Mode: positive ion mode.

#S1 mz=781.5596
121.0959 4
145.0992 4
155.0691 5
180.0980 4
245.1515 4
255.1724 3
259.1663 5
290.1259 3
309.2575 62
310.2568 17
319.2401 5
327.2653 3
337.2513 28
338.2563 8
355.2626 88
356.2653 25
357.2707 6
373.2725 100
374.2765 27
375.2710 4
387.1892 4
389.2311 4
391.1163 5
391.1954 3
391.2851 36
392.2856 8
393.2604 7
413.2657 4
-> Composition C48H77O8+; not identified further. Likely class: Steroids and steroid derivatives. (p = 1.00). It comes off at 7.9 min.
Peaks: 393.2604 = C23H37O5+; 391.2851 = C24H39O4+; 375.2710 = C20H39O6+; 373.2725 = C24H37O3+; 355.2626 = C24H35O2+; 337.2513 = C24H33O+; 319.2401 = C24H31+; 309.2575 = C23H33+; 259.1663 = C17H23O2+; 155.0691 = C8H11O3+

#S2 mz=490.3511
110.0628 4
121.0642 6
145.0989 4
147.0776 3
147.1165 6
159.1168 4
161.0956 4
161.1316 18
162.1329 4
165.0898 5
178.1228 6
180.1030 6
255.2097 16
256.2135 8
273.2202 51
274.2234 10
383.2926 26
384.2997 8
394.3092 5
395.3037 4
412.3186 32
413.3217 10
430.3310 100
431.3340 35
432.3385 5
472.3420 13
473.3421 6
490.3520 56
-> Composition C29H48NO5+; not identified further. Likely class: Steroids and steroid derivatives. (p = 1.00). It comes off at 6.1 min.
Peaks: 490.3520 = C29H48NO5+ (precursor); 472.3420 = C29H46NO4+ (loss of H2O); 430.3310 = C27H44NO3+ (loss of C2H4O2); 412.3186 = C27H42NO2+ (loss of C2H6O3); 394.3092 = C27H40NO+ (loss of C2H8O4); 383.2926 = C26H39O2+ (loss of C3H9NO3); 273.2202 = C19H29O+; 255.2097 = C19H27+; 178.1228 = C11H16NO+; 165.0898 = C10H13O2+; 161.1316 = C12H17+; 161.0956 = C11H13O+; 159.1168 = C12H15+; 147.1165 = C11H15+; 121.0642 = C8H9O+

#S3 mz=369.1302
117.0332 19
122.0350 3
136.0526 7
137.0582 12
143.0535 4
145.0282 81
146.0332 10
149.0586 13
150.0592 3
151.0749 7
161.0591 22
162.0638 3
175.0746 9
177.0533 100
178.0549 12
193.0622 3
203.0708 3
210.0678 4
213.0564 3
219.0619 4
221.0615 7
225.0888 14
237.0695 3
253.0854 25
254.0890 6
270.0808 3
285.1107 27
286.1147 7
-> [M+H]+, C21H20O6, COc1cc(C=CC(=O)CC(=O)C=Cc2ccc(O)c(OC)c2)ccc1O, curcumin [level 2] Alternative with the same formula: COc1cc(C=CC(=O)C=C(O)C=Cc2ccc(O)c(OC)c2)ccc1O. Class: Phenylpropanoids and polyketides > Diarylheptanoids. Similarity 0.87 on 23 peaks. It comes off at 7.9 min.
Peaks: 285.1107 = C17H17O4+ (loss of C4H4O2); 253.0854 = C16H13O3+ (loss of C5H8O3); 225.0888 = C15H13O2+ (loss of C6H8O4); 177.0533 = C10H9O3+ (loss of C11H12O3); 175.0746 = C11H11O2+ (loss of C10H10O4); 161.0591 = C10H9O2+; 151.0749 = C9H11O2+; 149.0586 = C9H9O2+; 145.0282 = C9H5O2+; 137.0582 = C8H9O2+; 117.0332 = C8H5O+

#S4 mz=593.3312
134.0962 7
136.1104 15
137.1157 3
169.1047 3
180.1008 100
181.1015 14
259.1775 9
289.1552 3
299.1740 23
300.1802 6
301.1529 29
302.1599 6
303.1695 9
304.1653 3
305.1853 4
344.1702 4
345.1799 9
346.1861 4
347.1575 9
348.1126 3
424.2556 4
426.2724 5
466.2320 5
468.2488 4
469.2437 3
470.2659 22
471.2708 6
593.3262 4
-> Likely formula C33H44N4O6 ([M+H]+, ion C33H45N4O6+). Likely class: Tetrapyrroles and derivatives. (p = 0.94). It comes off at 7.3 min.
Candidates for C33H44N4O6 [M+H]+, with the chance of each: Urobilinogen, CCC1=C(C)C(Cc2[nH]c(Cc3[nH]c(CC4NC(=O)C(C)=C4CC)c(C)c3CCC(=O)O)c(CCC(=O)O)c2C)NC1=O: 52%; not listed: 48%
Peaks: 593.3262 = C33H45N4O6+ (precursor); 426.2724 = C25H36N3O3+ (loss of C8H9NO3); 424.2556 = C25H34N3O3+ (loss of C8H11NO3); 347.1575 = C18H23N2O5+; 345.1799 = C19H25N2O4+; 303.1695 = C17H23N2O3+; 302.1599 = C14H24NO6+; 301.1529 = C17H21N2O3+; 299.1740 = C18H23N2O2+; 180.1008 = C10H14NO2+; 136.1104 = C9H14N+; 134.0962 = C9H12N+

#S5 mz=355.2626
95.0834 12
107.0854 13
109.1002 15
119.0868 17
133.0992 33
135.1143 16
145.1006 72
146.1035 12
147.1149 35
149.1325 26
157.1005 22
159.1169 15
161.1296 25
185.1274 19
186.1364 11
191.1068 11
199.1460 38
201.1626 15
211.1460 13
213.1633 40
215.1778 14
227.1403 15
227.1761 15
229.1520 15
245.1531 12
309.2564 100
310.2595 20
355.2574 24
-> Composition C24H35O2+; not identified further. Likely class: Steroids and steroid derivatives. Possibly formed in the source. (p = 1.00). It comes off at 7.9 min.
Peaks: 309.2564 = C23H33+ (loss of CH2O2); 245.1531 = C16H21O2+ (loss of C8H14); 227.1403 = C16H19O+ (loss of C8H16O); 215.1778 = C16H23+ (loss of C8H12O2); 213.1633 = C16H21+ (loss of C8H14O2); 211.1460 = C16H19+ (loss of C8H16O2); 201.1626 = C15H21+ (loss of C9H14O2); 199.1460 = C15H19+ (loss of C9H16O2); 191.1068 = C12H15O2+ (loss of C12H20); 159.1169 = C12H15+ (loss of C12H20O2); 157.1005 = C12H13+ (loss of C12H22O2); 149.1325 = C11H17+; 147.1149 = C11H15+; 145.1006 = C11H13+; 109.1002 = C8H13+; 107.0854 = C8H11+

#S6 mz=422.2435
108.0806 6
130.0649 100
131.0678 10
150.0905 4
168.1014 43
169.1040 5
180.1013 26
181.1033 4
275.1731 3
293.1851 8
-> Likely formula C25H31N3O3 ([M+H]+, ion C25H32N3O3+). (p = 0.90). It comes off at 7.1 min.
Peaks: 293.1851 = C16H25N2O3+ (loss of C9H7N); 180.1013 = C10H14NO2+; 168.1014 = C9H14NO2+; 130.0649 = C9H8N+; 108.0806 = C7H10N+

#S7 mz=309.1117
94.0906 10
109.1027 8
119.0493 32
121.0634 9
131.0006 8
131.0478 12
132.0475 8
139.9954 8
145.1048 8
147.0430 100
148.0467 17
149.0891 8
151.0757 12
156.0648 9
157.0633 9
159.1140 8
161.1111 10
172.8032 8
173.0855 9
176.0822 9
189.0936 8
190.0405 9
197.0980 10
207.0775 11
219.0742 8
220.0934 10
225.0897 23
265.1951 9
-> Composition C19H17O4+; not identified further. (p = 0.96). It comes off at 7.8 min.
Candidates for C19H16O4 [M+H]+, with the chance of each: 5-hydroxy-1,7-bis(4-hydroxyphenyl)hepta-1,4,6-trien-3-one, O=C(C=Cc1ccc(O)cc1)C=C(O)C=Cc1ccc(O)cc1: 10%; 5-hydroxy-1,7-bis(3-hydroxyphenyl)hepta-1,4,6-trien-3-one, O=C(C=Cc1cccc(O)c1)C=C(O)C=Cc1cccc(O)c1: 3%; not listed: 87%
Peaks: 225.0897 = C15H13O2+ (loss of C4H4O2); 157.0633 = C11H9O+ (loss of C8H8O3); 151.0757 = C9H11O2+ (loss of C10H6O2); 147.0430 = C9H7O2+ (loss of C10H10O2); 131.0478 = C9H7O+ (loss of C10H10O3); 121.0634 = C8H9O+ (loss of C11H8O3); 119.0493 = C8H7O+ (loss of C11H10O3)

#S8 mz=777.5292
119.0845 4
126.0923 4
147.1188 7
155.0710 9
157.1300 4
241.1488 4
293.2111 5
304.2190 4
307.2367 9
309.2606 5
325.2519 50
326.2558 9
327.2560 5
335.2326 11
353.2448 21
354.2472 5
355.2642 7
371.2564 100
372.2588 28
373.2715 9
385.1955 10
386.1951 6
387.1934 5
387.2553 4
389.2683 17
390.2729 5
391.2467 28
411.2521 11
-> Composition C48H73O8+; not identified further. Likely class: Steroids and steroid derivatives. (p = 0.98). It comes off at 8.1 min.
Peaks: 411.2521 = C26H35O4+; 391.2467 = C23H35O5+; 389.2683 = C24H37O4+; 387.1934 = C26H27O3+; 385.1955 = C30H25+; 373.2715 = C24H37O3+; 371.2564 = C24H35O3+; 355.2642 = C24H35O2+; 353.2448 = C24H33O2+; 325.2519 = C23H33O+; 293.2111 = C18H29O3+

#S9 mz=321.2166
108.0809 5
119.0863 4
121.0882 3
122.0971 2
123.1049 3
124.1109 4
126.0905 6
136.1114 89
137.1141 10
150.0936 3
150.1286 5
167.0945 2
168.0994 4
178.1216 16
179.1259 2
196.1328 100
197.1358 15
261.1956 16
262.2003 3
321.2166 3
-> Best ion formula, uncertain: C18H29N2O3+. (p = 0.81). It comes off at 6.1 min.
Peaks: 321.2166 = C18H29N2O3+ (precursor); 261.1956 = C16H25N2O+ (loss of C2H4O2); 196.1328 = C11H18NO2+ (loss of C7H11NO); 178.1216 = C11H16NO+ (loss of C7H13NO2); 136.1114 = C9H14N+ (loss of C9H15NO3); 126.0905 = C7H12NO+ (loss of C11H17NO2); 119.0863 = C9H11+; 108.0809 = C7H10N+

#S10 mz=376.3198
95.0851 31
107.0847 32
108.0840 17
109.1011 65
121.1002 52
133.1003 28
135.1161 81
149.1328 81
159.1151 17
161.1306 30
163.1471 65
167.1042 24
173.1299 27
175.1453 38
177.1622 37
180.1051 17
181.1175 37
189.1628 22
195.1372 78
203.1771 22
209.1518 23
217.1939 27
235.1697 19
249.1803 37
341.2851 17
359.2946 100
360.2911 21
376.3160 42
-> Likely formula C24H41NO2 ([M+H]+, ion C24H42NO2+). Likely class: Steroids and steroid derivatives. (p = 0.84). It comes off at 7.2 min.
Candidates for C24H41NO2 [M+H]+, with the chance of each: CC(CCC(=O)O)C1CCC2C3CCC4CC(N)CCC4(C)C3CCC12C (in silico): 11%; CC(CCC(=O)O)C1C(N)CC2C3CCC4CCCCC4(C)C3CCC21C: 4%; CC(C(N)CC(=O)O)C1CCC2C3CCC4CCCCC4(C)C3CCC12C: 3%; CC(CCC(=O)ON)C1CCC2C3CCC4CCCCC4(C)C3CCC12C: 3%; not listed: 79%
Peaks: 376.3160 = C24H42NO2+ (precursor); 360.2911 = C23H38NO2+ (loss of CH4); 359.2946 = C24H39O2+ (loss of NH3); 341.2851 = C24H37O+ (loss of H2O + NH3); 235.1697 = C15H23O2+ (loss of C9H19N); 217.1939 = C16H25+ (loss of C8H17NO2); 209.1518 = C13H21O2+ (loss of C11H21N); 203.1771 = C15H23+ (loss of C9H19NO2); 195.1372 = C12H19O2+ (loss of C12H23N); 189.1628 = C14H21+ (loss of C10H21NO2); 177.1622 = C13H21+ (loss of C11H21NO2); 163.1471 = C12H19+; 161.1306 = C12H17+; 159.1151 = C12H15+; 149.1328 = C11H17+; 135.1161 = C10H15+; 133.1003 = C10H13+; 121.1002 = C9H13+; 109.1011 = C8H13+; 107.0847 = C8H11+; 95.0851 = C7H11+

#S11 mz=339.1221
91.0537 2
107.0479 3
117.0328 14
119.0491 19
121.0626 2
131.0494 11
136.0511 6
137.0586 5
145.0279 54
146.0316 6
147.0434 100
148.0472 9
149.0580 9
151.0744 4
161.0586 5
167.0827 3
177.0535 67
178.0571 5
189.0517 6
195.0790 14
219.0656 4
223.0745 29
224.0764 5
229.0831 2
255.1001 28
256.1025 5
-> [M+H]+ of Demethoxycurcumin (C20H18O5); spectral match. COc1cc(C=CC(=O)CC(=O)C=Cc2ccc(O)cc2)ccc1O. (Diarylheptanoids). It comes off at 7.9 min.
Peaks: 255.1001 = C16H15O3+ (loss of C4H4O2); 229.0831 = C14H13O3+ (loss of C6H6O2); 223.0745 = C15H11O2+ (loss of C5H8O3); 219.0656 = C12H11O4+ (loss of C8H8O); 195.0790 = C14H11O+ (loss of C6H8O4); 177.0535 = C10H9O3+ feruloyl acylium; 161.0586 = C10H9O2+ (loss of C10H10O3); 151.0744 = C9H11O2+ (loss of C11H8O3); 149.0580 = C9H9O2+ (loss of C11H10O3); 147.0434 = C9H7O2+ coumaroyl acylium; 145.0279 = C9H5O2+ (loss of C11H14O3); 137.0586 = C8H9O2+; 131.0494 = C9H7O+; 119.0491 = C8H7O+; 117.0328 = C8H5O+

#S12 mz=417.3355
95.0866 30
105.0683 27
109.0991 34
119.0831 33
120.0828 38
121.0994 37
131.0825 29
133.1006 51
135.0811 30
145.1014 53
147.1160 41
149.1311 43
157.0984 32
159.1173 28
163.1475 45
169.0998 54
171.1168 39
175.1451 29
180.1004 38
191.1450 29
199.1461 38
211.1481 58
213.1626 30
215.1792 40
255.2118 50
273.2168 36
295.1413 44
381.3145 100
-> Formula only (level 4): ion C27H45O3+; adduct uncertain. It comes off at 7.7 min.
Peaks: 381.3145 = C27H41O+ (loss of 2 H2O); 215.1792 = C16H23+; 213.1626 = C16H21+; 211.1481 = C16H19+; 199.1461 = C15H19+; 171.1168 = C13H15+; 169.0998 = C13H13+; 163.1475 = C12H19+; 159.1173 = C12H15+; 149.1311 = C11H17+; 147.1160 = C11H15+; 145.1014 = C11H13+; 135.0811 = C9H11O+; 133.1006 = C10H13+; 121.0994 = C9H13+; 105.0683 = C8H9+

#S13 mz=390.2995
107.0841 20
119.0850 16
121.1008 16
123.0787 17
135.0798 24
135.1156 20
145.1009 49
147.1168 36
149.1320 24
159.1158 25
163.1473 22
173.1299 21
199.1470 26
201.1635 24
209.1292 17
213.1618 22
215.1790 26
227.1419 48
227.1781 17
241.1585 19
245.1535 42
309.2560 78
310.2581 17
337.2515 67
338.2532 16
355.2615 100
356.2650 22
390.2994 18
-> Composition C24H40NO3+; not identified further. Likely class: Steroids and steroid derivatives. (p = 0.98). It comes off at 6.0 min.
Candidates, with the chance of each: CC(CCC(=O)O)C1CCC2C3=CCC4CCCCC4(C)C3CC(=O)C21C as [M+NH4]+ (in silico): 7%; CC(CCC(=O)O)C1CCC2C3CCC4CC(N)CCC4(C)C3CC(=O)C12C as [M+H]+ (in silico): 3%; not listed: 90%
Peaks: 390.2994 = C24H40NO3+ (precursor); 355.2615 = C24H35O2+ (loss of H2O + NH3); 337.2515 = C24H33O+ (loss of 2 H2O + NH3); 309.2560 = C23H33+ (loss of CH7NO3); 245.1535 = C16H21O2+ (loss of C8H19NO); 227.1781 = C17H23+ (loss of C7H17NO3); 215.1790 = C16H23+ (loss of C8H17NO3); 213.1618 = C16H21+ (loss of C8H19NO3); 201.1635 = C15H21+ (loss of C9H19NO3); 199.1470 = C15H19+ (loss of C9H21NO3); 163.1473 = C12H19+; 159.1158 = C12H15+; 149.1320 = C11H17+; 147.1168 = C11H15+; 145.1009 = C11H13+; 135.1156 = C10H15+; 135.0798 = C9H11O+; 123.0787 = C8H11O+; 121.1008 = C9H13+; 119.0850 = C9H11+; 107.0841 = C8H11+

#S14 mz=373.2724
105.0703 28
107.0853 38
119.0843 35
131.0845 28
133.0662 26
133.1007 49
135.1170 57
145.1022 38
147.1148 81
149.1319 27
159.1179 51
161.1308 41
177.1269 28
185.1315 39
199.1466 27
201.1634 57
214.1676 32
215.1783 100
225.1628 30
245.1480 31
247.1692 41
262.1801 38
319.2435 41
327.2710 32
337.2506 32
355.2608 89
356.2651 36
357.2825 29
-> Composition C24H37O3+; not identified further. Likely class: Steroids and steroid derivatives. (p = 1.00). It comes off at 7.4 min.
Candidates, with the chance of each: 12-Ketolithocholic acid, CC(CCC(=O)O)C1CCC2C3CCC4CC(O)CCC4(C)C3CC(=O)C12C as [M+H-H2O]+: 20%; cholic acid, CC(CCC(=O)O)C1CCC2C3C(O)CC4CC(O)CCC4(C)C3CC(O)C12C as [M+H-2H2O]+: 12%; 7alpha-hydroxy-3-oxo-5beta-cholan-24-oate, CC(CCC(=O)O)C1CCC2C3C(O)CC4CC(=O)CCC4(C)C3CCC12C as [M+H-H2O]+: 7%; CC(CC(=O)O)C1CCC2C3CCC4CC(OC=O)CCC4(C)C3CCC12C as [M+H-H2O]+ (in silico): 3%; not listed: 58%
Peaks: 355.2608 = C24H35O2+ (loss of H2O); 337.2506 = C24H33O+ (loss of 2 H2O); 247.1692 = C16H23O2+ (loss of C8H14O); 225.1628 = C17H21+ (loss of C7H16O3); 215.1783 = C16H23+ (loss of C8H14O3); 201.1634 = C15H21+ (loss of C9H16O3); 199.1466 = C15H19+ (loss of C9H18O3); 185.1315 = C14H17+ (loss of C10H20O3); 177.1269 = C12H17O+ (loss of C12H20O2); 161.1308 = C12H17+; 149.1319 = C11H17+; 135.1170 = C10H15+; 133.1007 = C10H13+; 131.0845 = C10H11+; 119.0843 = C9H11+; 107.0853 = C8H11+; 105.0703 = C8H9+

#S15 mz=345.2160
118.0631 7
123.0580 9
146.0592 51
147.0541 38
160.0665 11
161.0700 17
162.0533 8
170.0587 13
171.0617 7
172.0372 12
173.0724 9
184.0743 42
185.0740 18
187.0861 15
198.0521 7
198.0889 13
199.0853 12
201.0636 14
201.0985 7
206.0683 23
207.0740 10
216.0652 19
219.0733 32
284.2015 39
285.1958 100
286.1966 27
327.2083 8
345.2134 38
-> Level 4: C20H28N2O3 | [M+H]+. It comes off at 7.3 min.
Peaks: 345.2134 = C20H29N2O3+ (precursor); 285.1958 = C18H25N2O+ (loss of C2H4O2); 284.2015 = C19H26NO+ (loss of CH3NO2); 216.0652 = C12H10NO3+ (loss of C8H19N); 201.0636 = C11H9N2O2+ (loss of C9H20O); 199.0853 = C12H11N2O+ (loss of C8H18O2); 198.0889 = C13H12NO+ (loss of C7H17NO2); 187.0861 = C11H11N2O+ (loss of C9H18O2); 184.0743 = C12H10NO+ (loss of C8H19NO2); 172.0372 = C10H6NO2+ (loss of C10H23NO); 170.0587 = C11H8NO+ (loss of C9H21NO2); 162.0533 = C9H8NO2+ (loss of C11H21NO); 161.0700 = C9H9N2O+ (loss of C11H20O2); 147.0541 = C8H7N2O+ (loss of C12H22O2); 146.0592 = C9H8NO+ (loss of C11H21NO2)

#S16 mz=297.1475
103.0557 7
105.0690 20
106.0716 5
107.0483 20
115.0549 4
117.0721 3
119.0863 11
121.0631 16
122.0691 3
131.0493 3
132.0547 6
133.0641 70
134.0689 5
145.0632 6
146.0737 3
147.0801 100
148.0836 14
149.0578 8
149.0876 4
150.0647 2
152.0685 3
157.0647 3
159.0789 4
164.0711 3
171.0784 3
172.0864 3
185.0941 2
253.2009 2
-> Composition C19H21O3+; not identified further. (p = 1.00). It comes off at 5.9 min.
Peaks: 149.0578 = C9H9O2+ (loss of C10H12O); 147.0801 = C10H11O+ (loss of C9H10O2); 145.0632 = C10H9O+ (loss of C9H12O2); 133.0641 = C9H9O+ (loss of C10H12O2); 121.0631 = C8H9O+ (loss of C11H12O2); 119.0863 = C9H11+ (loss of C10H10O3); 115.0549 = C9H7+ (loss of C10H14O3); 107.0483 = C7H7O+ (loss of C12H14O2); 105.0690 = C8H9+ (loss of C11H12O3)

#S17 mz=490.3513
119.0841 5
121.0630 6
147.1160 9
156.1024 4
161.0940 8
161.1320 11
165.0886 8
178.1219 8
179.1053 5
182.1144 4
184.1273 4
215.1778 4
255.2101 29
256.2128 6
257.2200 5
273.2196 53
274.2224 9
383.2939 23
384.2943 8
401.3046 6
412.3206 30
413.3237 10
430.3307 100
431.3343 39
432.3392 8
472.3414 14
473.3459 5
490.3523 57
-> Likely formula C29H47NO5 ([M+H]+, ion C29H48NO5+). Likely class: Steroids and steroid derivatives. (p = 0.94). It comes off at 6.7 min.
Candidates for C29H47NO5 [M+H]+, with the chance of each: CC(=O)OC1CC(CO)CNC12OC1CC3C4CCC5CC(O)CCC5(C)C4CCC3(C)C1C2C (in silico): 15%; CC(=O)OC1CCC2(C)C(CCC3C2CCC2(C)C3CC3OC4(NCC(CO)CC4O)C(C)C32)C1 (in silico): 3%; not listed: 82%
Peaks: 490.3523 = C29H48NO5+ (precursor); 472.3414 = C29H46NO4+ (loss of H2O); 430.3307 = C27H44NO3+ (loss of C2H4O2); 412.3206 = C27H42NO2+ (loss of C2H6O3); 401.3046 = C26H41O3+ (loss of C3H7NO2); 383.2939 = C26H39O2+ (loss of C3H9NO3); 273.2196 = C19H29O+; 255.2101 = C19H27+; 179.1053 = C11H15O2+; 178.1219 = C11H16NO+; 161.1320 = C12H17+; 147.1160 = C11H15+; 121.0630 = C8H9O+; 119.0841 = C9H11+

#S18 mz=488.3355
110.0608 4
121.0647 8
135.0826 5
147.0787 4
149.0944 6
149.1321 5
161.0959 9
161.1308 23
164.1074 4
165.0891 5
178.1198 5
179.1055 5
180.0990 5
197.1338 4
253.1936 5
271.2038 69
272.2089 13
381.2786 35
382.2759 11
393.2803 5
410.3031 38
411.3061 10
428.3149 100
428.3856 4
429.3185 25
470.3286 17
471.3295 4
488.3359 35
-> Likely formula C29H45NO5 ([M+H]+, ion C29H46NO5+). Likely class: Steroids and steroid derivatives. (p = 0.95). It comes off at 6.5 min.
Peaks: 488.3359 = C29H46NO5+ (precursor); 428.3149 = C27H42NO3+ (loss of C2H4O2); 410.3031 = C27H40NO2+ (loss of C2H6O3); 393.2803 = C27H37O2+ (loss of C2H9NO3); 381.2786 = C26H37O2+ (loss of C3H9NO3); 271.2038 = C19H27O+; 253.1936 = C19H25+; 179.1055 = C11H15O2+; 165.0891 = C10H13O2+; 161.1308 = C12H17+; 161.0959 = C11H13O+; 149.1321 = C11H17+; 149.0944 = C10H13O+; 121.0647 = C8H9O+; 110.0608 = C6H8NO+

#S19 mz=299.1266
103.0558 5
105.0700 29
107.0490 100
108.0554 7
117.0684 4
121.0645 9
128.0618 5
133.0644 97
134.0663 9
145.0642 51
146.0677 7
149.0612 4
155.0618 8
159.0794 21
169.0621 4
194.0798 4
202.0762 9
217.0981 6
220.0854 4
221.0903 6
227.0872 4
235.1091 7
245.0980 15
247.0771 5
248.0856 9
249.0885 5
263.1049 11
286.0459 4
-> Level 3: C18H18O4 | [M+H]+ | Enterolactone or isomer | c1(O)cccc(CC2COC(=O)C2Cc2cccc(O)c2)c1. Compound class: Lignans, neolignans and related compounds > Furanoid lignans. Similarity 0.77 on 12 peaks. It comes off at 6.0 min.
Peaks: 263.1049 = C18H15O2+ (loss of 2 H2O); 235.1091 = C17H15O+ (loss of CH2O2 + H2O); 159.0794 = C11H11O+ (loss of C7H8O3); 145.0642 = C10H9O+ (loss of C8H10O3); 133.0644 = C9H9O+ (loss of C9H10O3); 121.0645 = C8H9O+ (loss of C10H10O3); 107.0490 = C7H7O+ (loss of C11H12O3); 105.0700 = C8H9+ (loss of C10H10O4)

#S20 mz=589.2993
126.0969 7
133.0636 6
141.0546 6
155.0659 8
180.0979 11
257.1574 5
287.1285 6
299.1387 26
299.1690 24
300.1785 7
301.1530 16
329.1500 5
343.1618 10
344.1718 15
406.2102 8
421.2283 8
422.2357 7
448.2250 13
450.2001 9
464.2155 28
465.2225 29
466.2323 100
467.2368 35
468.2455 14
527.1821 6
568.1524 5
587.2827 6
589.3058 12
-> Likely formula C33H40N4O6 ([M+H]+, ion C33H41N4O6+). Likely class: Tetrapyrroles and derivatives. (p = 0.92). It comes off at 6.0 min.
Candidates for C33H40N4O6 [M+H]+, with the chance of each: C=CC1=C(C)C(CC2=NC(=Cc3[nH]c(CC4NC(=O)C(C)=C4CC)c(C)c3CCC(=O)O)C(CCC(=O)O)=C2C)NC1=O: 30%; not listed: 70%
Peaks: 589.3058 = C33H41N4O6+ (precursor); 468.2455 = C26H34N3O5+ (loss of C7H7NO); 465.2225 = C28H33O6+ (loss of C5H8N4); 464.2155 = C26H30N3O5+ (loss of C7H11NO); 450.2001 = C25H28N3O5+ (loss of C8H13NO); 448.2250 = C31H30NO2+ (loss of C2H11N3O4); 406.2102 = C24H28N3O3+ (loss of C9H13NO3); 301.1530 = C17H21N2O3+; 300.1785 = C15H26NO5+; 299.1690 = C13H23N4O4+; 299.1387 = C17H19N2O3+; 180.0979 = C5H14N3O4+; 155.0659 = C3H11N2O5+; 141.0546 = C7H9O3+; 133.0636 = C9H9O+

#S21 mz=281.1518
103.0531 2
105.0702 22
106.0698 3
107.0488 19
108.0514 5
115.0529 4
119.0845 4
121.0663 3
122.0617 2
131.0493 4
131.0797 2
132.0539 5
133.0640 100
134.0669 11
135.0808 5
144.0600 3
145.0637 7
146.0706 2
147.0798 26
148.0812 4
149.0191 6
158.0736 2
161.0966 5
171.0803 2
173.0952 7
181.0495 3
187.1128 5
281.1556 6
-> Composition C19H21O2+; not identified further. (p = 1.00). It comes off at 6.2 min.
Peaks: 281.1556 = C19H21O2+ (precursor); 173.0952 = C12H13O+ (loss of C7H8O); 161.0966 = C11H13O+ (loss of C8H8O); 147.0798 = C10H11O+ (loss of C9H10O); 145.0637 = C10H9O+ (loss of C9H12O); 135.0808 = C9H11O+ (loss of C10H10O); 133.0640 = C9H9O+ (loss of C10H12O); 119.0845 = C9H11+ (loss of C10H10O2); 107.0488 = C7H7O+ (loss of C12H14O); 105.0702 = C8H9+ (loss of C11H12O2)

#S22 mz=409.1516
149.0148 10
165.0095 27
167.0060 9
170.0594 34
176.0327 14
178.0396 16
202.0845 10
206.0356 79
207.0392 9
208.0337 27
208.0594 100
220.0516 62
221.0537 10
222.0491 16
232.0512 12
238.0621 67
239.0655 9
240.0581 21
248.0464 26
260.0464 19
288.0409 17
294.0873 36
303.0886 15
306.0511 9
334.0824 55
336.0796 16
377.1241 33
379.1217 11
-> C20H25ClN2O5, seen as [M+H]+. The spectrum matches amlodipine, CCOC(=O)C1=C(COCCN)NC(C)=C(C(=O)OC)C1c1ccccc1Cl (MSI level 2). The isomer CCOC(O)=C1C(COCCN)=NC(C)=C(C(=O)OC)C1c1ccccc1Cl fits about as well. (Organoheterocyclic compounds > Pyridines and derivatives). It comes off at 6.0 min.
Peaks: 377.1241 = C19H22ClN2O4+ (loss of CH4O); 334.0824 = C17H17ClNO4+ (loss of C3H9NO); 306.0511 = C15H13ClNO4+ (loss of C5H13NO); 303.0886 = C16H16ClN2O2+ (loss of C4H10O3); 294.0873 = C15H17ClNO3+ (loss of C5H9NO2); 260.0464 = C14H11ClNO2+ (loss of C6H15NO3); 248.0464 = C13H11ClNO2+ (loss of C7H15NO3); 238.0621 = C12H13ClNO2+ (loss of C8H13NO3); 232.0512 = C13H11ClNO+ (loss of C7H15NO4); 220.0516 = C12H11ClNO+ (loss of C8H15NO4); 208.0594 = C10H10NO4+; 206.0356 = C11H9ClNO+; 202.0845 = C12H12NO2+; 178.0396 = C10H9ClN+; 176.0327 = C9H6NO3+; 170.0594 = C11H8NO+; 165.0095 = C9H6ClO+; 149.0148 = C9H6Cl+

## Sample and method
Organisms in the study include: Homo sapiens, Rattus norvegicus
Mass spectrometer: maXis
Preparation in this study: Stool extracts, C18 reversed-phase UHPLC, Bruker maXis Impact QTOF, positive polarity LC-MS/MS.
Material: stool
Method: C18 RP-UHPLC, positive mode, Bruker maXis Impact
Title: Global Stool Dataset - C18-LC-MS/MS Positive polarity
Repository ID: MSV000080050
